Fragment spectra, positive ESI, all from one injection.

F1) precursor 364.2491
strong (>30%): 136.076 [C8H10NO+] 165.055 [C9H9O3+] 182.081 [C9H12NO3+]
medium (5-30%): 91.054 [C7H7+] 119.049 [C8H7O+] 123.044 [C7H7O2+] 137.078 147.044 [C9H7O2+] 183.084 364.249 [precursor]
weak (<5%): 166.058
Annotation?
Neutral formula C21H33NO4 ([M+H]+); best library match N-Dodecanoyl-L-Tyrosine, SMILES CCCCCCCCCCCC(=O)NC(Cc1ccc(O)cc1)C(=O)O. The spectrum does not place double bonds or branches. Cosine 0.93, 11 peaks. Elutes at 670 s.

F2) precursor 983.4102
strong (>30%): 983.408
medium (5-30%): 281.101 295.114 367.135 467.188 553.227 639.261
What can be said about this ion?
No annotation. Elutes at 788 s.

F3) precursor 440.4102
strong (>30%): 102.091 [C5H12NO+] 283.263 [C18H35O2+] 340.321 [C21H42NO2+] 440.409 [precursor]
medium (5-30%): 81.070 [C6H9+] 84.080 [C5H10N+] 85.065 [C5H9O+] 123.117 [C9H15+] 284.267 341.325
weak (<5%): 83.085 95.085 [C7H11+] 103.095 128.107 [C7H14NO+] 300.289
Identity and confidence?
C27H54NO3+; most likely C27H53NO3 as [M+H]+. No structure assigned. Elutes at 806 s.
Candidates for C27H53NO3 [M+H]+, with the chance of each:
- CCCCCCCCCCCCCCCC(=O)OCCN1C(C)(C)CC(O)CC1(C)C (in silico): 0.20
- none of these: 0.80

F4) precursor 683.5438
strong (>30%): 353.266 [C19H38NaO4+]
medium (5-30%): 112.028 231.143 350.257 350.759 354.269 515.897 516.399
weak (<5%): 223.049 515.397
Annotation?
Composition C38H76NaO8+; not identified further. Elutes at 866 s.

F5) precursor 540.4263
strong (>30%): 102.091 [C5H12NO+] 123.117 [C9H15+] 283.264 [C18H35O2+] 340.322 [C21H42NO2+] 540.427 [precursor]
medium (5-30%): 81.070 [C6H9+] 84.081 [C5H10N+] 284.267 341.325
weak (<5%): 95.086 [C7H11+] 124.120 128.107 [C7H14NO+] 366.339
Annotation?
C31H58NO6+; most likely C31H57NO6 as [M+H]+. No structure assigned. Class: Fatty Acyls. Elutes at 826 s.
Candidates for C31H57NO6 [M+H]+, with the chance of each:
- CCCCCCCCCCCCCCCC(=O)OCCN1C(C)(C)CC(OC(=O)CCC(=O)O)CC1(C)C (in silico): 0.23
- none of these: 0.77

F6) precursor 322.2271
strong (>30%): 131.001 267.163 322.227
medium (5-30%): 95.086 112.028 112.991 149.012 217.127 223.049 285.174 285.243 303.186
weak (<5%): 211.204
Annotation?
Not annotated. Elutes at 781 s.

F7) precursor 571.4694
strong (>30%): 86.096 [C5H12N+] 132.102 [C6H14NO2+] 286.238 [C16H32NO3+]
medium (5-30%): 240.233 287.241
weak (<5%): 85.101 155.143 [C10H19O+] 268.226
What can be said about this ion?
Composition C32H63N2O6+; not identified further. Class: Carboxylic acids and derivatives. Elutes at 670 s.

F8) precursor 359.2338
strong (>30%): 146.060 [C9H8NO+] 159.092 [C10H11N2+ tryptophan immonium] 188.070 [C11H10NO2+ (*C(Cc1c[nH]c2ccccc12)C(=O)O)] 205.097 [C11H13N2O2+ (*NC(Cc1c[nH]c2ccccc12)C(=O)O)]
medium (5-30%): 130.065 [C9H8N+ indolylmethyl (quinolinium)] 132.081 [C9H10N+ (*Cc1c[nH]c2ccccc12)] 144.080 [C10H10N+] 170.060 [C11H8NO+] 189.073 206.101 313.227 [C20H29N2O+ (CH2O2 lost)] 359.234 [precursor]
weak (<5%): 118.065 [C8H8N+ (*c1c[nH]c2ccccc12)] 147.063 160.095
Identity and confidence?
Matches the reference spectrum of C10:0 N-Acyl Tryptophan. Formula C21H30N2O3, ion [M+H]+, structure CCCCCCCCCC(=O)NC(Cc1c[nH]c2ccccc12)C(=O)O. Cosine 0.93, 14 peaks. Elutes at 663 s.

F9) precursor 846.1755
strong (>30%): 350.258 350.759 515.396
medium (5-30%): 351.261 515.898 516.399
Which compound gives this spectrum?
Unknown. Elutes at 875 s.

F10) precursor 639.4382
strong (>30%): 120.081 [C8H10N+] 166.086 [C9H12NO2+] 320.222 [C19H30NO3+]
medium (5-30%): 167.090 321.225
weak (<5%): 121.084 155.143
Annotation?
Composition C38H59N2O6+; not identified further. Class: Carboxylic acids and derivatives. Elutes at 680 s.

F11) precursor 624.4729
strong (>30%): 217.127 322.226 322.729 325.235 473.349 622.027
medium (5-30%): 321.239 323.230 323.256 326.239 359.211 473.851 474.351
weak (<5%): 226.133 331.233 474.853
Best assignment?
Unassigned. Elutes at 783 s.

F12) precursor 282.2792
strong (>30%): 282.279 [precursor]
medium (5-30%): 69.069 81.070 [C6H9+] 83.085 [C6H11+] 93.070 [C7H9+] 95.085 [C7H11+] 97.065 [C6H9O+] 97.101 [C7H13+] 100.075 [C5H10NO+] 107.086 [C8H11+] 109.101 [C8H13+] 111.080 [C7H11O+] 114.091 [C6H12NO+] 121.101 [C9H13+] 128.107 [C7H14NO+] 135.117 [C10H15+] 247.242 [C18H31+ (H2O + NH3 lost)] 265.252 [C18H33O+ (NH3 lost)]
weak (<5%): 79.054 86.060 [C4H8NO+] 111.116 [C8H15+] 125.096 [C8H13O+] 125.133 [C9H17+] 142.123 [C8H16NO+] 149.132 [C11H17+] 170.154 [C10H20NO+] 248.245 266.255
What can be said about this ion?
Lipid FA 18:1 amide (C18H35NO, [M+H]+), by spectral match. Elutes at 886 s.

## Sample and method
MS platform: impact
Run type: blank
Data set: Burkholderia trimethoprim LB
MassIVE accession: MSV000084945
